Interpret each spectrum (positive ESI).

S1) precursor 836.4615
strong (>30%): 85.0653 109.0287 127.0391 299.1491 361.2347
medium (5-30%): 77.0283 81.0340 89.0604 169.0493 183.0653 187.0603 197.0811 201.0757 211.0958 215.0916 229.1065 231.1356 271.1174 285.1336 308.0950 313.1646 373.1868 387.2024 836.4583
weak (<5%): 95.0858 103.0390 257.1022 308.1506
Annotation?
C40H70NO17+; most likely C40H66O17 as [M+NH4]+. No structure assigned. Elutes at 417 s.
Peak assignments: 836.4583 precursor; 387.2024 C19H31O8+; 373.1868 C18H29O8+; 313.1646 C16H25O6+; 308.1506 C16H22NO5+; 299.1491 C15H23O6+; 285.1336 C14H21O6+; 271.1174 C13H19O6+; 257.1022 C12H17O6+; 229.1065 C11H17O5+; 215.0916 C10H15O5+; 211.0958 C11H15O4+; 201.0757 C9H13O5+; 197.0811 C10H13O4+; 187.0603 C8H11O5+; 183.0653 C9H11O4+; 169.0493 C8H9O4+; 127.0391 C6H7O3+; 109.0287 C6H5O2+; 103.0390 C4H7O3+; 95.0858 C7H11+; 89.0604 C4H9O2+; 85.0653 C5H9O+; 81.0340 C5H5O+

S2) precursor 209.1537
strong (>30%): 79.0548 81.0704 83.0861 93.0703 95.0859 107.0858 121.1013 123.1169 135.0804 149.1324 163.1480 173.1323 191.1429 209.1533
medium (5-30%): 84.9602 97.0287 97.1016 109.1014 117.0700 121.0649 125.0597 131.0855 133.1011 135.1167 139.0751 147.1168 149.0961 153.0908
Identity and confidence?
Ion formula C13H21O2+; adduct and structure open. Elutes at 381 s.
Peak assignments: 209.1533 precursor; 191.1429 C13H19O+ loss of H2O; 173.1323 C13H17+ loss of 2 H2O; 163.1480 C12H19+ loss of CH2O2; 153.0908 C9H13O2+ loss of C4H8; 149.1324 C11H17+ loss of C2H4O2; 149.0961 C10H13O+ loss of C3H8O; 147.1168 C11H15+ loss of C2H6O2; 139.0751 C8H11O2+ loss of C5H10; 135.1167 C10H15+ loss of C3H6O2; 135.0804 C9H11O+ loss of C4H10O; 133.1011 C10H13+ loss of C3H8O2; 131.0855 C10H11+ loss of C3H10O2; 125.0597 C7H9O2+ loss of C6H12; 123.1169 C9H15+ loss of C4H6O2; 121.1013 C9H13+ loss of C4H8O2; 121.0649 C8H9O+ loss of C5H12O; 109.1014 C8H13+; 107.0858 C8H11+; 97.1016 C7H13+; 97.0287 C5H5O2+; 95.0859 C7H11+; 93.0703 C7H9+; 83.0861 C6H11+; 81.0704 C6H9+; 79.0548 C6H7+

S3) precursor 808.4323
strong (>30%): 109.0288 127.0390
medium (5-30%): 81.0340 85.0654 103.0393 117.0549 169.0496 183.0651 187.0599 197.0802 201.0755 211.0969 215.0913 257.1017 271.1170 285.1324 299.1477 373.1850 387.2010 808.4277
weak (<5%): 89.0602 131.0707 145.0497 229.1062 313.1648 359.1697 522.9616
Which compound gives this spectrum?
C38H66NO17+; most likely C38H62O17 as [M+NH4]+. No structure assigned. Likely class: Saccharolipids. Elutes at 407 s.
Peak assignments: 808.4277 precursor; 387.2010 C19H31O8+; 373.1850 C18H29O8+; 313.1648 C16H25O6+; 299.1477 C15H23O6+; 285.1324 C14H21O6+; 271.1170 C13H19O6+; 257.1017 C12H17O6+; 229.1062 C11H17O5+; 215.0913 C10H15O5+; 211.0969 C11H15O4+; 201.0755 C9H13O5+; 197.0802 C10H13O4+; 187.0599 C8H11O5+; 183.0651 C9H11O4+; 169.0496 C8H9O4+; 127.0390 C6H7O3+; 117.0549 C5H9O3+; 109.0288 C6H5O2+; 103.0393 C4H7O3+; 85.0654 C5H9O+; 81.0340 C5H5O+

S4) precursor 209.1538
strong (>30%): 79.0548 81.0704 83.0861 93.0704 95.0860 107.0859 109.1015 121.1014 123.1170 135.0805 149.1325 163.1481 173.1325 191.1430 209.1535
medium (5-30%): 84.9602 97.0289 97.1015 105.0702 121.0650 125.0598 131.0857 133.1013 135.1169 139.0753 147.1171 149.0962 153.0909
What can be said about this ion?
Ion formula C13H21O2+; adduct and structure open. Elutes at 387 s.
Peak assignments: 209.1535 precursor; 191.1430 C13H19O+ loss of H2O; 173.1325 C13H17+ loss of 2 H2O; 163.1481 C12H19+ loss of CH2O2; 153.0909 C9H13O2+ loss of C4H8; 149.1325 C11H17+ loss of C2H4O2; 149.0962 C10H13O+ loss of C3H8O; 147.1171 C11H15+ loss of C2H6O2; 139.0753 C8H11O2+ loss of C5H10; 135.1169 C10H15+ loss of C3H6O2; 135.0805 C9H11O+ loss of C4H10O; 133.1013 C10H13+ loss of C3H8O2; 131.0857 C10H11+ loss of C3H10O2; 125.0598 C7H9O2+ loss of C6H12; 123.1170 C9H15+ loss of C4H6O2; 121.1014 C9H13+ loss of C4H8O2; 121.0650 C8H9O+ loss of C5H12O; 109.1015 C8H13+; 107.0859 C8H11+; 105.0702 C8H9+; 97.1015 C7H13+; 97.0289 C5H5O2+; 95.0860 C7H11+; 93.0704 C7H9+; 83.0861 C6H11+; 81.0704 C6H9+; 79.0548 C6H7+

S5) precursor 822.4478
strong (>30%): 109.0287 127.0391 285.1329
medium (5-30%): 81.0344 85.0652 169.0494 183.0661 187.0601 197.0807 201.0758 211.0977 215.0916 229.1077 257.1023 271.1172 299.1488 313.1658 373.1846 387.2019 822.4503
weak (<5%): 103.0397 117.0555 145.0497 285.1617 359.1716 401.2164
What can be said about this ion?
C39H68NO17+; most likely C39H64O17 as [M+NH4]+. No structure assigned. Elutes at 410 s.
Peak assignments: 822.4503 precursor; 401.2164 C20H33O8+; 387.2019 C19H31O8+; 373.1846 C18H29O8+; 313.1658 C16H25O6+; 299.1488 C15H23O6+; 285.1329 C14H21O6+; 271.1172 C13H19O6+; 257.1023 C12H17O6+; 229.1077 C11H17O5+; 215.0916 C10H15O5+; 201.0758 C9H13O5+; 197.0807 C10H13O4+; 187.0601 C8H11O5+; 183.0661 C9H11O4+; 169.0494 C8H9O4+; 145.0497 C6H9O4+; 127.0391 C6H7O3+; 117.0555 C5H9O3+; 109.0287 C6H5O2+; 85.0652 C5H9O+; 81.0344 C5H5O+

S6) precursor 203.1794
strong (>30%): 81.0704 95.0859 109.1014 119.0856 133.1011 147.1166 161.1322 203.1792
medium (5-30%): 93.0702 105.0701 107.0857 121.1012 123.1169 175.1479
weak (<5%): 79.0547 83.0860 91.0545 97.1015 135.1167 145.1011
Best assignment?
Ion formula C15H23+; adduct and structure open. Elutes at 416 s.
Peak assignments: 203.1792 precursor; 175.1479 C13H19+ loss of C2H4; 161.1322 C12H17+ loss of C3H6; 147.1166 C11H15+ loss of C4H8; 135.1167 C10H15+ loss of C5H8; 133.1011 C10H13+ loss of C5H10; 123.1169 C9H15+ loss of C6H8; 121.1012 C9H13+ loss of C6H10; 119.0856 C9H11+ loss of C6H12; 109.1014 C8H13+ loss of C7H10; 107.0857 C8H11+ loss of C7H12; 105.0701 C8H9+ loss of C7H14; 95.0859 C7H11+; 93.0702 C7H9+; 91.0545 C7H7+; 83.0860 C6H11+; 81.0704 C6H9+; 79.0547 C6H7+

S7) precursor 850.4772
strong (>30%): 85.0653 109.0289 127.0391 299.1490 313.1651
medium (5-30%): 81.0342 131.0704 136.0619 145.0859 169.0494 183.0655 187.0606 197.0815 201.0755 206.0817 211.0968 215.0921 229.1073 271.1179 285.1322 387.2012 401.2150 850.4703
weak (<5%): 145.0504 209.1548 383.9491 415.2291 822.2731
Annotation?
C41H72NO17+; most likely C41H68O17 as [M+NH4]+. No structure assigned. Likely class: Saccharolipids. Elutes at 417 s.
Peak assignments: 850.4703 precursor; 387.2012 C19H31O8+; 313.1651 C16H25O6+; 299.1490 C15H23O6+; 285.1322 C14H21O6+; 271.1179 C13H19O6+; 229.1073 C11H17O5+; 215.0921 C10H15O5+; 211.0968 C11H15O4+; 206.0817 C11H12NO3+; 201.0755 C9H13O5+; 197.0815 C10H13O4+; 187.0606 C8H11O5+; 183.0655 C9H11O4+; 169.0494 C8H9O4+; 145.0859 C7H13O3+; 145.0504 C6H9O4+; 131.0704 C6H11O3+; 127.0391 C6H7O3+; 109.0289 C6H5O2+; 85.0653 C5H9O+; 81.0342 C5H5O+

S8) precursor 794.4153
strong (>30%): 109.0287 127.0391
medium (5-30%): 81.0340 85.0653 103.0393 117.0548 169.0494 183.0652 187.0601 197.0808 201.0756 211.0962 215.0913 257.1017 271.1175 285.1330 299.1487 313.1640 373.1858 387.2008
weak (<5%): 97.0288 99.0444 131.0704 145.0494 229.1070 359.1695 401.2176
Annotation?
C37H64NO17+; most likely C37H60O17 as [M+NH4]+. No structure assigned. Elutes at 408 s.
Peak assignments: 387.2008 C19H31O8+; 373.1858 C18H29O8+; 313.1640 C16H25O6+; 299.1487 C15H23O6+; 285.1330 C14H21O6+; 271.1175 C13H19O6+; 257.1017 C12H17O6+; 215.0913 C10H15O5+; 211.0962 C11H15O4+; 201.0756 C9H13O5+; 197.0808 C10H13O4+; 187.0601 C8H11O5+; 183.0652 C9H11O4+; 169.0494 C8H9O4+; 145.0494 C6H9O4+; 127.0391 C6H7O3+; 117.0548 C5H9O3+; 109.0287 C6H5O2+; 103.0393 C4H7O3+; 85.0653 C5H9O+; 81.0340 C5H5O+

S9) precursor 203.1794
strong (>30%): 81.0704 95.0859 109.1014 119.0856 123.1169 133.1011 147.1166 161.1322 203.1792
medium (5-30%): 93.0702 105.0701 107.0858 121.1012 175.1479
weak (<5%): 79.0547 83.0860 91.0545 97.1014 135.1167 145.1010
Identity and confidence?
Ion formula C15H23+; adduct and structure open. Elutes at 408 s.
Peak assignments: 203.1792 precursor; 175.1479 C13H19+ loss of C2H4; 161.1322 C12H17+ loss of C3H6; 147.1166 C11H15+ loss of C4H8; 135.1167 C10H15+ loss of C5H8; 133.1011 C10H13+ loss of C5H10; 123.1169 C9H15+ loss of C6H8; 121.1012 C9H13+ loss of C6H10; 119.0856 C9H11+ loss of C6H12; 109.1014 C8H13+ loss of C7H10; 107.0858 C8H11+ loss of C7H12; 105.0701 C8H9+ loss of C7H14; 95.0859 C7H11+; 93.0702 C7H9+; 91.0545 C7H7+; 83.0860 C6H11+; 81.0704 C6H9+; 79.0547 C6H7+

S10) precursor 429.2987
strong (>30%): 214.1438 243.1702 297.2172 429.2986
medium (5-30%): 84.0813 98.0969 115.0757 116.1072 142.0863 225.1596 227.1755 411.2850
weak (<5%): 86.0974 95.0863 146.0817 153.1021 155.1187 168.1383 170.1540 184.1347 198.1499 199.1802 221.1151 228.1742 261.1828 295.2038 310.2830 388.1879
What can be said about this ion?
Ion formula C22H41N2O6+; adduct and structure open. Elutes at 404 s.
Peak assignments: 429.2986 precursor; 411.2850 C22H39N2O5+ loss of H2O; 297.2172 C16H29N2O3+; 243.1702 C12H23N2O3+; 228.1742 C16H22N+; 227.1755 C12H23N2O2+; 225.1596 C12H21N2O2+; 214.1438 C11H20NO3+; 199.1802 C11H23N2O+; 170.1540 C10H20NO+; 168.1383 C10H18NO+; 142.0863 C7H12NO2+; 116.1072 C6H14NO+; 115.0757 C6H11O2+; 98.0969 C6H12N+; 84.0813 C5H10N+

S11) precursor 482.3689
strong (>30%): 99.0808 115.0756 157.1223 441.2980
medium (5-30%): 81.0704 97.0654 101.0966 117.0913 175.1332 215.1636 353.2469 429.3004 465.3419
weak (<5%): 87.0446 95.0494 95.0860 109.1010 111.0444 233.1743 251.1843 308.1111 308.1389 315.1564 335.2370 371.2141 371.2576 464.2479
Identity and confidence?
C24H52NO8+; most likely C24H48O8 as [M+NH4]+. No structure assigned. Elutes at 383 s.
Ranked candidates for C24H48O8 [M+NH4]+: 0.16 C=CCOCC(C)OCC(C)OCC(C)OCC(C)OCC(C)OCC(C)OCC(C)O (in silico); 0.05 1,5,9,13,17,21,25,29-octaoxacyclodotriacontane, C1COCCCOCCCOCCCOCCCOCCCOCCCOCCCOC1; 0.05 CCC(C)(C)C(=O)OCCCOCCCOCCCOCCCOCCCOCCCO; 0.74 none of these
Peak assignments: 465.3419 C24H49O8+ loss of NH3; 215.1636 C12H23O3+; 175.1332 C9H19O3+; 157.1223 C9H17O2+; 117.0913 C6H13O2+; 115.0756 C6H11O2+; 101.0966 C6H13O+; 99.0808 C6H11O+; 97.0654 C6H9O+; 81.0704 C6H9+

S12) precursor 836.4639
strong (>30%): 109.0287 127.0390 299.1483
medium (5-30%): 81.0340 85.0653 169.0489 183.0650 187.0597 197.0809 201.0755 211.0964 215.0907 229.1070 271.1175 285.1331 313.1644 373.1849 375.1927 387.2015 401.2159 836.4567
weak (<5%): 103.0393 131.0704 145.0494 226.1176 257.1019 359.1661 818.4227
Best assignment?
C40H70NO17+; most likely C40H66O17 as [M+NH4]+. No structure assigned. Elutes at 414 s.
Peak assignments: 836.4567 precursor; 401.2159 C20H33O8+; 387.2015 C19H31O8+; 373.1849 C18H29O8+; 313.1644 C16H25O6+; 299.1483 C15H23O6+; 285.1331 C14H21O6+; 271.1175 C13H19O6+; 229.1070 C11H17O5+; 215.0907 C10H15O5+; 211.0964 C11H15O4+; 201.0755 C9H13O5+; 197.0809 C10H13O4+; 187.0597 C8H11O5+; 183.0650 C9H11O4+; 169.0489 C8H9O4+; 131.0704 C6H11O3+; 127.0390 C6H7O3+; 109.0287 C6H5O2+; 103.0393 C4H7O3+; 85.0653 C5H9O+; 81.0340 C5H5O+

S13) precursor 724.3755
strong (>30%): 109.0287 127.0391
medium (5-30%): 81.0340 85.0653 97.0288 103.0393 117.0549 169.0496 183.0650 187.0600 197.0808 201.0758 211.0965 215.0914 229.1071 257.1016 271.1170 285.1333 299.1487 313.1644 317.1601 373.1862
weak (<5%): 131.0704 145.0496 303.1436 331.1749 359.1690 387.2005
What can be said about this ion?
C33H58NO16+; most likely C33H54O16 as [M+NH4]+. No structure assigned. Likely class: Saccharolipids. Elutes at 393 s.
Peak assignments: 373.1862 C18H29O8+; 359.1690 C17H27O8+; 317.1601 C15H25O7+; 313.1644 C16H25O6+; 303.1436 C14H23O7+; 299.1487 C15H23O6+; 285.1333 C14H21O6+; 271.1170 C13H19O6+; 257.1016 C12H17O6+; 229.1071 C11H17O5+; 215.0914 C10H15O5+; 211.0965 C11H15O4+; 201.0758 C9H13O5+; 197.0808 C10H13O4+; 187.0600 C8H11O5+; 183.0650 C9H11O4+; 169.0496 C8H9O4+; 127.0391 C6H7O3+; 117.0549 C5H9O3+; 109.0287 C6H5O2+; 103.0393 C4H7O3+; 97.0288 C5H5O2+; 85.0653 C5H9O+; 81.0340 C5H5O+

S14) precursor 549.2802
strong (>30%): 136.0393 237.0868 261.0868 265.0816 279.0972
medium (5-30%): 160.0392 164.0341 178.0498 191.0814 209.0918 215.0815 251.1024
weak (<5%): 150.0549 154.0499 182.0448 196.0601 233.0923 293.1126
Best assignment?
C28H40N2O9, [M+H]+: Antimycin A or an isomer (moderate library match). O=C(NC1C(=O)OC(C)C(OC(=O)CC(C)C)C(CCCCCC)C(=O)OC1C)c1cccc(NC=O)c1O. Elutes at 417 s.
Peak assignments: 265.0816 C12H13N2O5+; 237.0868 C11H13N2O4+; 209.0918 C10H13N2O3+; 191.0814 C10H11N2O2+; 182.0448 C8H8NO4+; 164.0341 C8H6NO3+; 154.0499 C7H8NO3+; 136.0393 C7H6NO2+

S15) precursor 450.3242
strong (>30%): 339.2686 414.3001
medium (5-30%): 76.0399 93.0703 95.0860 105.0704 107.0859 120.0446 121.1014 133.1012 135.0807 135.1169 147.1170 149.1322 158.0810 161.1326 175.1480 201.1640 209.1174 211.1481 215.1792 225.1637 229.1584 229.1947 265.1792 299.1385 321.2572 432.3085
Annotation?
Glycoursodeoxycholic acid, CC(CCC(=O)NCC(=O)O)C1CCC2C3C(O)CC4CC(O)CCC4(C)C3CCC12C or a close isomer (C26H43NO5, [M+H]+). Likely class: Steroids and steroid derivatives. Elutes at 377 s.
Ranked candidates for C26H43NO5 [M+H]+: 0.30 glycodeoxycholic acid, CC(CCC(=O)NCC(=O)O)C1CCC2C3CCC4CC(O)CCC4(C)C3CC(O)C12C; 0.11 Glycoursodeoxycholic acid, CC(CCC(=O)NCC(=O)O)C1CCC2C3C(O)CC4CC(O)CCC4(C)C3CCC12C; 0.59 none of these
Peak assignments: 414.3001 C26H40NO3+ loss of 2 H2O; 339.2686 C24H35O+; 321.2572 C24H33+; 265.1792 C16H25O3+; 229.1947 C17H25+; 229.1584 C16H21O+; 225.1637 C17H21+; 215.1792 C16H23+; 211.1481 C16H19+; 209.1174 C12H17O3+; 201.1640 C15H21+; 175.1480 C13H19+; 161.1326 C12H17+; 158.0810 C7H12NO3+; 149.1322 C11H17+; 147.1170 C11H15+; 135.1169 C10H15+; 135.0807 C9H11O+; 133.1012 C10H13+; 121.1014 C9H13+; 120.0446 C7H6NO+; 107.0859 C8H11+; 105.0704 C8H9+; 95.0860 C7H11+; 93.0703 C7H9+; 76.0399 C2H6NO2+

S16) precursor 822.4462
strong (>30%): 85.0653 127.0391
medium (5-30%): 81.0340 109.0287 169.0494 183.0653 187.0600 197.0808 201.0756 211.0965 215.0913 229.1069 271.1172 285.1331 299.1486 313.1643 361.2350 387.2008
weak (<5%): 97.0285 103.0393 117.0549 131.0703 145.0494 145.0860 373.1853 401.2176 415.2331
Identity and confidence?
C39H68NO17+; most likely C39H64O17 as [M+NH4]+. No structure assigned. Elutes at 416 s.
Peak assignments: 401.2176 C20H33O8+; 387.2008 C19H31O8+; 313.1643 C16H25O6+; 299.1486 C15H23O6+; 285.1331 C14H21O6+; 271.1172 C13H19O6+; 229.1069 C11H17O5+; 215.0913 C10H15O5+; 211.0965 C11H15O4+; 201.0756 C9H13O5+; 197.0808 C10H13O4+; 187.0600 C8H11O5+; 183.0653 C9H11O4+; 169.0494 C8H9O4+; 145.0860 C7H13O3+; 131.0703 C6H11O3+; 127.0391 C6H7O3+; 109.0287 C6H5O2+; 85.0653 C5H9O+; 81.0340 C5H5O+

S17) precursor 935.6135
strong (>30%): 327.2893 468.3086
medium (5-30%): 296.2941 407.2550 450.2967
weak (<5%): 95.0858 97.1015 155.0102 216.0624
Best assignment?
Ion formula C44H93N2O14P2+; adduct and structure open. Likely class: Glycerophospholipids. Elutes at 401 s.
Peak assignments: 468.3086 C22H47NO7P+; 450.2967 C22H45NO6P+; 327.2893 C20H39O3+; 296.2941 C19H38NO+; 155.0102 C3H8O5P+

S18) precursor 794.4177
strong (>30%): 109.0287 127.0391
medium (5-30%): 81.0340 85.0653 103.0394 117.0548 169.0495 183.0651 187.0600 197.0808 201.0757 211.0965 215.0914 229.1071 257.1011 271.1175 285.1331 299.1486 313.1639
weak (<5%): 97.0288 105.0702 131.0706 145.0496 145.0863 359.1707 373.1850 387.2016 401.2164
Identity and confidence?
C37H64NO17+; most likely C37H60O17 as [M+NH4]+. No structure assigned. Elutes at 407 s.
Peak assignments: 387.2016 C19H31O8+; 373.1850 C18H29O8+; 313.1639 C16H25O6+; 299.1486 C15H23O6+; 285.1331 C14H21O6+; 271.1175 C13H19O6+; 257.1011 C12H17O6+; 229.1071 C11H17O5+; 215.0914 C10H15O5+; 211.0965 C11H15O4+; 201.0757 C9H13O5+; 197.0808 C10H13O4+; 187.0600 C8H11O5+; 183.0651 C9H11O4+; 169.0495 C8H9O4+; 127.0391 C6H7O3+; 117.0548 C5H9O3+; 109.0287 C6H5O2+; 103.0394 C4H7O3+; 85.0653 C5H9O+; 81.0340 C5H5O+

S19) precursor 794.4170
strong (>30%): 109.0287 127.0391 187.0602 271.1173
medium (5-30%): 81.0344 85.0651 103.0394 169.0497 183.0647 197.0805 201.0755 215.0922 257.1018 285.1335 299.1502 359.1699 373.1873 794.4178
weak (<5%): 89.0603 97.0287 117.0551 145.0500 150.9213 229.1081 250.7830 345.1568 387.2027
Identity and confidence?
C37H64NO17+; most likely C37H60O17 as [M+NH4]+. No structure assigned. Elutes at 402 s.
Peak assignments: 794.4178 precursor; 373.1873 C18H29O8+; 359.1699 C17H27O8+; 299.1502 C15H23O6+; 285.1335 C14H21O6+; 271.1173 C13H19O6+; 257.1018 C12H17O6+; 215.0922 C10H15O5+; 201.0755 C9H13O5+; 197.0805 C10H13O4+; 187.0602 C8H11O5+; 183.0647 C9H11O4+; 169.0497 C8H9O4+; 127.0391 C6H7O3+; 117.0551 C5H9O3+; 109.0287 C6H5O2+; 103.0394 C4H7O3+; 85.0651 C5H9O+; 81.0344 C5H5O+

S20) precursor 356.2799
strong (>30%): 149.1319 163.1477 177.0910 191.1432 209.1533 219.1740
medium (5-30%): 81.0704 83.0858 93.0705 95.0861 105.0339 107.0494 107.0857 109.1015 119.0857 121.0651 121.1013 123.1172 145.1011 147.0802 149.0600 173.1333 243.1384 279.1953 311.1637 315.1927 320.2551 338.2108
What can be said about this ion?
C20H38NO4+; most likely C20H34O4 as [M+NH4]+. No structure assigned. Elutes at 407 s.
Peak assignments: 279.1953 C17H27O3+ loss of C3H11NO; 209.1533 C13H21O2+; 191.1432 C13H19O+; 177.0910 C11H13O2+; 173.1333 C13H17+; 163.1477 C12H19+; 149.1319 C11H17+; 149.0600 C9H9O2+; 147.0802 C10H11O+; 145.1011 C11H13+; 123.1172 C9H15+; 121.1013 C9H13+; 121.0651 C8H9O+; 119.0857 C9H11+; 109.1015 C8H13+; 107.0857 C8H11+; 107.0494 C7H7O+; 105.0339 C7H5O+; 95.0861 C7H11+; 93.0705 C7H9+; 83.0858 C6H11+; 81.0704 C6H9+

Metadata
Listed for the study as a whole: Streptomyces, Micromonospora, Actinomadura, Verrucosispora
MS platform: Q Exactive
Time: 7 days
Extract: ethyl acetate
Material: bacterial culture crude extract
Strain: PTE-049
Method: Q Exactive, C18, positive mode
Medium: medium A1
Data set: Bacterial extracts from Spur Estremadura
